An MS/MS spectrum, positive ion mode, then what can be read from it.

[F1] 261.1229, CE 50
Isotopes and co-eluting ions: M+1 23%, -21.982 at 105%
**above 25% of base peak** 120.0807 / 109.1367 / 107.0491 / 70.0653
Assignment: [M+H]+ of C14H16N2O3: cyclo(tyrosyl-prolyl), O=C1NC(Cc2ccc(O)cc2)C(=O)N2CCCC12, or an isomer much like it. Class: Carboxylic acids and derivatives. Estimated probability 0.92. RT 5.2 min.
Possible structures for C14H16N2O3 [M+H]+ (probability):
0.46 cyclo(tyrosyl-prolyl), O=C1NC(Cc2ccc(O)cc2)C(=O)N2CCCC12
0.54 other
Peak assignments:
70.0653 C4H8N+
107.0491 C7H7O+
120.0807 C8H10N+

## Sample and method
Species: Escherichia coli
MS platform: Thermo Orbitrap Exploris 240
Time: 4 h
Strain: clinical isolate
Dose: 4x MIC
Material: culture supernatant
Project: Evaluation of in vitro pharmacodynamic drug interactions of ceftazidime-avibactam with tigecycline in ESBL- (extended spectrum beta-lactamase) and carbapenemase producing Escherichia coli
